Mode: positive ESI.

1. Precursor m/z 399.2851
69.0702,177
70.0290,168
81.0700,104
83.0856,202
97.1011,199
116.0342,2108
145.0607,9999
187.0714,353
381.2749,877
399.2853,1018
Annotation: Ion formula C21H39N2O5+; adduct and structure open. Likely class: Carboxylic acids and derivatives. Retention time: 6.0 min.
Annotated peaks: 399.2853 precursor; 381.2749 C21H37N2O4+ loss of H2O; 145.0607 C5H9N2O3+; 116.0342 C4H6NO3+

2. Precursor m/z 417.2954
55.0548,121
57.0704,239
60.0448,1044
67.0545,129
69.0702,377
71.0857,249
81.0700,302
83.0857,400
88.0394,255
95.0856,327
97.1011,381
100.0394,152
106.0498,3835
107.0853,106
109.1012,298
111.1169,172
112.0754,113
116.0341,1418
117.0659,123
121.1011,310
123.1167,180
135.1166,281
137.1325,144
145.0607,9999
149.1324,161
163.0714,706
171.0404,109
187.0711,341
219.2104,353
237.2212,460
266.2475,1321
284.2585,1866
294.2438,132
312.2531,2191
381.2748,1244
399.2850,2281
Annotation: Likely formula C21H40N2O6 ([M+H]+, ion C21H41N2O6+). Likely class: Carboxylic acids and derivatives. Retention time: 6.0 min.
Annotated peaks: 399.2850 C21H39N2O5+ loss of H2O; 381.2748 C21H37N2O4+ loss of 2 H2O; 312.2531 C18H34NO3+; 284.2585 C17H34NO2+; 266.2475 C17H32NO+; 237.2212 C16H29O+; 163.0714 C5H11N2O4+; 145.0607 C5H9N2O3+; 116.0341 C4H6NO3+; 106.0498 C3H8NO3+; 83.0857 C6H11+; 60.0448 C2H6NO+
Structure candidates for C21H40N2O6 [M+H]+, most likely first: CCCCCCCCCCCCCC(O)CC(=O)NCC(=O)NC(CO)C(=O)O (in silico) 0.15; CC(C)CCCCCCCCCCC(O)CC(=O)NCC(=O)NC(CO)C(=O)O (in silico) 0.06; none of these 0.79

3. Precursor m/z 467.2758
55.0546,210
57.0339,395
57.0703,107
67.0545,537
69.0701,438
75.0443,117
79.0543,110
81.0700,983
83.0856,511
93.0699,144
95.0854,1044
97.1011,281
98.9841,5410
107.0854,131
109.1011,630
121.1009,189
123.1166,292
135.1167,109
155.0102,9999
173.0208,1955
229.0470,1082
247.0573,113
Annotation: Ion formula C22H44O8P+; adduct and structure open. Likely class: Glycerophospholipids. Retention time: 6.0 min.
Annotated peaks: 229.0470 C6H14O7P+; 173.0208 C3H10O6P+; 155.0102 C3H8O5P+; 109.1011 C8H13+; 98.9841 H4O4P+; 95.0854 C7H11+; 83.0856 C6H11+; 81.0700 C6H9+; 69.0701 C5H9+; 67.0545 C5H7+

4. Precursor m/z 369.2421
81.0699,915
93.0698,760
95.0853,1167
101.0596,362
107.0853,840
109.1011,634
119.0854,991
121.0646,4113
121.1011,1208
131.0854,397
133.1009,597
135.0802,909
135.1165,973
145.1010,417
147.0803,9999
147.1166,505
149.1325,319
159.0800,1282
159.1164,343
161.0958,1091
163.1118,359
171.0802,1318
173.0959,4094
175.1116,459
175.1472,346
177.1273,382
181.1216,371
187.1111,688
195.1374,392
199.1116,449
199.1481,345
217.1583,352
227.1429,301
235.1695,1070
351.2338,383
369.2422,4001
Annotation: Ion formula C24H33O3+; adduct and structure open. Likely class: Steroids and steroid derivatives. Retention time: 6.1 min.
Annotated peaks: 369.2422 precursor; 235.1695 C15H23O2+; 199.1116 C14H15O+; 187.1111 C13H15O+; 175.1116 C12H15O+; 173.0959 C12H13O+; 171.0802 C12H11O+; 161.0958 C11H13O+; 159.0800 C11H11O+; 147.1166 C11H15+; 147.0803 C10H11O+; 145.1010 C11H13+; 135.1165 C10H15+; 135.0802 C9H11O+; 133.1009 C10H13+; 121.1011 C9H13+; 121.0646 C8H9O+; 119.0854 C9H11+; 109.1011 C8H13+; 107.0853 C8H11+; 95.0853 C7H11+; 93.0698 C7H9+; 81.0699 C6H9+
Structure candidates, most likely first: 3-Oxochola-1,4,6-trien-24-oic acid, CC(CCC(=O)O)C1CCC2C3C=CC4=CC(=O)C=CC4(C)C3CCC12C as [M+H]+ 0.17; 7alpha-Hydroxy-3-oxochola-1,4-dien-24-oic Acid, CC(CCC(=O)O)C1CCC2C3C(O)CC4=CC(=O)C=CC4(C)C3CCC12C as [M+H-H2O]+ 0.12; none of these 0.71

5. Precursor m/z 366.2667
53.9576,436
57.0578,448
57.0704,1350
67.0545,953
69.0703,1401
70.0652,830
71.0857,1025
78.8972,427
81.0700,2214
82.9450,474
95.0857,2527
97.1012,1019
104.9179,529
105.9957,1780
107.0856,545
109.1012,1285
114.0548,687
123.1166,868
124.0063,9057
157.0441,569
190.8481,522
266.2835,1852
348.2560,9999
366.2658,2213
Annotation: Likely formula C18H39NO4S ([M+H]+, ion C18H40NO4S+). Likely class: Organic sulfonic acids and derivatives. Retention time: 6.1 min.
Annotated peaks: 366.2658 precursor; 348.2560 C18H38NO3S+ loss of H2O; 266.2835 C18H36N+ loss of H4O4S; 124.0063 C2H6NO3S+; 123.1166 C9H15+; 114.0548 C5H8NO2+; 109.1012 C8H13+; 107.0856 C8H11+; 105.9957 C2H4NO2S+; 97.1012 C7H13+; 95.0857 C7H11+; 81.0700 C6H9+; 71.0857 C5H11+; 70.0652 C4H8N+; 69.0703 C5H9+; 67.0545 C5H7+; 57.0704 C4H9+
Structure candidates for C18H39NO4S [M+H]+, most likely first: 2-amino-3-hydroxy-octadecane-1-sulfonate, CCCCCCCCCCCCCCCC(O)C(N)CS(=O)(=O)O 0.49; none of these 0.51

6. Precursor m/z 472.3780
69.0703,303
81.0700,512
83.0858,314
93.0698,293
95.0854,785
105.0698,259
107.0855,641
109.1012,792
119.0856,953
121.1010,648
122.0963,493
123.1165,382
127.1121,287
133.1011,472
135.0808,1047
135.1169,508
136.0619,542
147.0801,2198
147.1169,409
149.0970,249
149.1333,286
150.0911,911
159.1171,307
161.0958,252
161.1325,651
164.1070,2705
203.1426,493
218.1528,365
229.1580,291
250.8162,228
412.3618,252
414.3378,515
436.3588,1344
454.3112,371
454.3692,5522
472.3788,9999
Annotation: Ion formula C30H50NO3+; adduct and structure open. Retention time: 6.1 min.
Annotated peaks: 472.3788 precursor; 454.3692 C30H48NO2+ loss of H2O; 436.3588 C30H46NO+ loss of 2 H2O; 414.3378 C27H44NO2+ loss of C3H6O; 229.1580 C16H21O+; 203.1426 C14H19O+; 164.1070 C10H14NO+; 161.1325 C12H17+; 161.0958 C11H13O+; 159.1171 C12H15+; 150.0911 C9H12NO+; 149.1333 C11H17+; 149.0970 C10H13O+; 147.1169 C11H15+; 147.0801 C10H11O+; 135.1169 C10H15+; 135.0808 C9H11O+; 133.1011 C10H13+; 127.1121 C8H15O+; 123.1165 C9H15+; 122.0963 C8H12N+; 121.1010 C9H13+; 119.0856 C9H11+; 109.1012 C8H13+; 107.0855 C8H11+; 105.0698 C8H9+; 95.0854 C7H11+; 93.0698 C7H9+; 83.0858 C6H11+; 81.0700 C6H9+; 69.0703 C5H9+

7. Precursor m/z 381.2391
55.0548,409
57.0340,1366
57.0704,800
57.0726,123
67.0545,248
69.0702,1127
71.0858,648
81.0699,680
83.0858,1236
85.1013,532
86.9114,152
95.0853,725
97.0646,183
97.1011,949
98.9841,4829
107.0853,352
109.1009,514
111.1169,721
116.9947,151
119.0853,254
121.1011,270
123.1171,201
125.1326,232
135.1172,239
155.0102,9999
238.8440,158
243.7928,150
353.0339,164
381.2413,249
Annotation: Best ion formula, uncertain: C18H38O6P+. Retention time: 6.1 min.
Annotated peaks: 381.2413 precursor; 155.0102 C3H8O5P+; 111.1169 C8H15+; 109.1009 C8H13+; 98.9841 H4O4P+; 97.1011 C7H13+; 95.0853 C7H11+; 85.1013 C6H13+; 83.0858 C6H11+; 81.0699 C6H9+; 71.0858 C5H11+; 69.0702 C5H9+; 57.0704 C4H9+; 57.0340 C3H5O+; 55.0548 C4H7+

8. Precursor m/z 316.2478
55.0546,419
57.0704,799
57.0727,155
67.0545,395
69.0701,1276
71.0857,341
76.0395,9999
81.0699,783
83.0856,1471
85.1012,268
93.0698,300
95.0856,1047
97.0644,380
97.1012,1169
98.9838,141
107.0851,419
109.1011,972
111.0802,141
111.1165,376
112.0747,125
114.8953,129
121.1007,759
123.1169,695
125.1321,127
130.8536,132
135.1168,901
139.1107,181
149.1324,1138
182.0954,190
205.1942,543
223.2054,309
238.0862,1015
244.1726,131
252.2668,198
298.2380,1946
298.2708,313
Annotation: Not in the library, but it fragments like 3-hydroxytetradecanoyl glycine (CCCCCCCCCCCC(O)CC(=O)NCC(=O)O) offset by +14.0157 = +CH2. Ion C17H34NO4+, neutral C17H33NO4. Probably one more CH2 (methylated form or homolog); the site is not known. Retention time: 6.1 min.
Annotated peaks: 298.2380 C17H32NO3+ loss of H2O; 223.2054 C15H27O+ loss of C2H7NO3; 205.1942 C15H25+; 149.1324 C11H17+; 139.1107 C9H15O+; 135.1168 C10H15+; 125.1321 C9H17+; 123.1169 C9H15+; 121.1007 C9H13+; 111.1165 C8H15+; 111.0802 C7H11O+; 109.1011 C8H13+; 107.0851 C8H11+; 97.1012 C7H13+; 97.0644 C6H9O+; 95.0856 C7H11+; 93.0698 C7H9+; 85.1012 C6H13+; 83.0856 C6H11+; 81.0699 C6H9+; 76.0395 C2H6NO2+; 71.0857 C5H11+; 69.0701 C5H9+; 67.0545 C5H7+; 57.0704 C4H9+; 55.0546 C4H7+

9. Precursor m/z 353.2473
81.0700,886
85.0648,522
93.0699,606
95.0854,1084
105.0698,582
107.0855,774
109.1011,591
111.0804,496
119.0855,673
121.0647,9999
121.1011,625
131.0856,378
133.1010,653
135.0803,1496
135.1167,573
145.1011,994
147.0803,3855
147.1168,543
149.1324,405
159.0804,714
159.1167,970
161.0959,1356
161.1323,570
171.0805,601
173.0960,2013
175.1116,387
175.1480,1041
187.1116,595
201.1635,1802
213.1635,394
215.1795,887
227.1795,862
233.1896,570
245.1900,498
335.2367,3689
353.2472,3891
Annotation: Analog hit: 17alpha-Ethinylestradiol-3-methylether | C#CC1(O)CCC2C3CCc4cc(OC)ccc4C3CCC21C | [M+H]+ | delta +42.0470 | +C3H6. So [M+H]+ of C24H32O2. The formula is firmer than the structure. Retention time: 6.1 min.
Annotated peaks: 353.2472 precursor; 335.2367 C24H31O+ loss of H2O; 227.1795 C17H23+; 213.1635 C16H21+; 201.1635 C15H21+; 187.1116 C13H15O+; 175.1480 C13H19+; 175.1116 C12H15O+; 173.0960 C12H13O+; 171.0805 C12H11O+; 161.1323 C12H17+; 161.0959 C11H13O+; 159.1167 C12H15+; 159.0804 C11H11O+; 149.1324 C11H17+; 147.1168 C11H15+; 147.0803 C10H11O+; 145.1011 C11H13+; 135.1167 C10H15+; 135.0803 C9H11O+; 133.1010 C10H13+; 131.0856 C10H11+; 121.1011 C9H13+; 121.0647 C8H9O+; 119.0855 C9H11+; 109.1011 C8H13+; 107.0855 C8H11+; 105.0698 C8H9+; 95.0854 C7H11+; 93.0699 C7H9+; 81.0700 C6H9+

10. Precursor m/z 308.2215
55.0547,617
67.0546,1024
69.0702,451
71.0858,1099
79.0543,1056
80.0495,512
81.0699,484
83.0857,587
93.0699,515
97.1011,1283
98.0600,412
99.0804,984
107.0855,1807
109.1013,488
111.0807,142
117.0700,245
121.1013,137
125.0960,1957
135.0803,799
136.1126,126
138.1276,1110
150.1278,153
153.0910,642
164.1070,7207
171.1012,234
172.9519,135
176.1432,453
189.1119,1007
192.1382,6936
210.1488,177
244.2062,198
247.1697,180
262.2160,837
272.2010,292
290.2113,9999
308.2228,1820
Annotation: Likely formula C18H29NO3 ([M+H]+, ion C18H30NO3+). Retention time: 6.1 min.
Annotated peaks: 308.2228 precursor; 290.2113 C18H28NO2+ loss of H2O; 262.2160 C17H28NO+ loss of CH2O2; 192.1382 C12H18NO+; 176.1432 C12H18N+; 164.1070 C10H14NO+; 153.0910 C9H13O2+; 138.1276 C9H16N+; 135.0803 C9H11O+; 125.0960 C8H13O+; 109.1013 C8H13+; 107.0855 C8H11+; 99.0804 C6H11O+; 98.0600 C5H8NO+; 97.1011 C7H13+; 93.0699 C7H9+; 83.0857 C6H11+; 81.0699 C6H9+; 80.0495 C5H6N+; 79.0543 C6H7+; 71.0858 C5H11+; 69.0702 C5H9+; 67.0546 C5H7+; 55.0547 C4H7+
Structure candidates for C18H29NO3 [M+H]+, most likely first: CCCCCc1ccc(C(=O)CCCCCCCC(=O)O)[nH]1 (in silico) 0.19; none of these 0.81

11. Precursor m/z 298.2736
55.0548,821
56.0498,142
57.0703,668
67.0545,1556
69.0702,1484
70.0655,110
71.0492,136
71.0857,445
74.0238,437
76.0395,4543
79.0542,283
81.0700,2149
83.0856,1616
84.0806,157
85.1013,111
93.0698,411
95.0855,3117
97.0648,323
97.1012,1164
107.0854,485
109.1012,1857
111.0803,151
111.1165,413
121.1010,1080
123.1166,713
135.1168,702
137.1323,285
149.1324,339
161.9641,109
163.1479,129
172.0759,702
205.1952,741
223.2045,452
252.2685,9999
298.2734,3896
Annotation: Likely formula C18H35NO2 ([M+H]+, ion C18H36NO2+). Retention time: 6.1 min.
Annotated peaks: 298.2734 precursor; 252.2685 C17H34N+ loss of CH2O2; 205.1952 C15H25+ loss of C3H11NO2; 135.1168 C10H15+; 123.1166 C9H15+; 121.1010 C9H13+; 111.1165 C8H15+; 109.1012 C8H13+; 107.0854 C8H11+; 97.1012 C7H13+; 95.0855 C7H11+; 93.0698 C7H9+; 83.0856 C6H11+; 81.0700 C6H9+; 76.0395 C2H6NO2+; 74.0238 C2H4NO2+; 71.0857 C5H11+; 69.0702 C5H9+; 67.0545 C5H7+; 57.0703 C4H9+; 55.0548 C4H7+
Structure candidates for C18H35NO2 [M+H]+, most likely first: 2-aminooctadec-9-enoic acid, CCCCCCCCC=CCCCCCCC(N)C(=O)O 0.34; 6-dodecylpiperidine-2-carboxylic acid, CCCCCCCCCCCCC1CCCC(C(=O)O)N1 0.06; none of these 0.60

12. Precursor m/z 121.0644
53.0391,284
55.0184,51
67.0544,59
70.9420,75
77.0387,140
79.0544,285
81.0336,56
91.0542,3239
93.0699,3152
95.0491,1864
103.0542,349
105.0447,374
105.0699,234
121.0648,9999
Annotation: Ion formula C8H9O+; adduct and structure open. Likely class: Benzene and substituted derivatives. Retention time: 6.1 min.
Annotated peaks: 121.0648 precursor; 103.0542 C8H7+ loss of H2O; 95.0491 C6H7O+ loss of C2H2; 93.0699 C7H9+ loss of CO; 91.0542 C7H7+ loss of CH2O; 79.0544 C6H7+ loss of C2H2O; 77.0387 C6H5+ loss of C2H4O; 53.0391 C4H5+ loss of C4H4O

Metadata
Source given for the study: environmental samples
Instrument: Q Exactive
Sample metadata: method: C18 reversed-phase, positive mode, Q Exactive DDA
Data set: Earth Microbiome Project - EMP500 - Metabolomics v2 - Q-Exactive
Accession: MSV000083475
